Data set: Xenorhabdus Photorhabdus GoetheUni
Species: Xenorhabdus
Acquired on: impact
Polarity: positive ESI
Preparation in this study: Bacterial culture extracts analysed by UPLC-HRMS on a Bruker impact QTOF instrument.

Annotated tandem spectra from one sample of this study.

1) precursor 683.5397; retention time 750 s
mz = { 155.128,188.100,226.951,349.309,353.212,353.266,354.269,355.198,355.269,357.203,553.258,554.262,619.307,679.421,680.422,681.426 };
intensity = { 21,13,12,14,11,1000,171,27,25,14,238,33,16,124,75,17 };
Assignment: The ion is C38H76NaO8+. (p = 0.92)

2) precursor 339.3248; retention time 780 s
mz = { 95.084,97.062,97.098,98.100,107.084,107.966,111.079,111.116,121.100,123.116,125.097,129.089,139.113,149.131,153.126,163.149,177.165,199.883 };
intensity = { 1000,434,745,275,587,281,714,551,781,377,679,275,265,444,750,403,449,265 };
annotation = ["C7H11+","C6H9O+","","","C8H11+","","C7H11O+","C8H15+","C9H13+","C9H15+","C8H13O+","","","C11H17+ loss of C11H26O2","C10H17O+ loss of C12H26O","","",""]
Assignment: The ion is C22H43O2+. Likely class: Fatty Acyls. (p = 0.93)

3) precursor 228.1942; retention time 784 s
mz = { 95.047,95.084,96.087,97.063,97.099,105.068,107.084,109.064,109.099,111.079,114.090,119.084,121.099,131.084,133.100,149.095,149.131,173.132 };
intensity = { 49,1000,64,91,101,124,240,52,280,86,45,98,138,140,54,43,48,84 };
annotation = ["C6H7O+ loss of C7H19NO","C7H11+ loss of C6H15NO2","","C6H9O+ loss of C7H17NO","C7H13+ loss of C6H13NO2","C8H9+ loss of C5H17NO2","C8H11+ loss of C5H15NO2","C7H9O+ loss of C6H17NO","C8H13+ loss of C5H13NO2","C7H11O+ loss of C6H15NO","","C9H11+ loss of C4H15NO2","C9H13+ loss of C4H13NO2","","C10H13+ loss of C3H13NO2","","C11H17+ loss of C2H9NO2",""]
Assignment: The ion is C13H26NO2+. (p = 0.99)

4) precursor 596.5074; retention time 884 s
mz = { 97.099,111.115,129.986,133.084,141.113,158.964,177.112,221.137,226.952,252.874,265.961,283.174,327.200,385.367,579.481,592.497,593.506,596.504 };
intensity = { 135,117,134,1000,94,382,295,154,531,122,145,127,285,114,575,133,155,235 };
annotation = ["C7H13+","C8H15+","","","","","","","","","","C12H27O7+","C14H31O8+","","C32H67O8+ loss of NH3","","","C32H70NO8+ (precursor)"]
Assignment: C32H70NO8+; most likely C32H66O8 as [M+NH4]+. No structure assigned. Likely class: Organooxygen compounds. (p = 0.94).
Possible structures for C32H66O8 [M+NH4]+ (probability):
- CCCCCCCCCCCCCCCCCCOCCOCCOCCOCCOCCOCCOCCO, p=0.39
- none of these, p=0.61
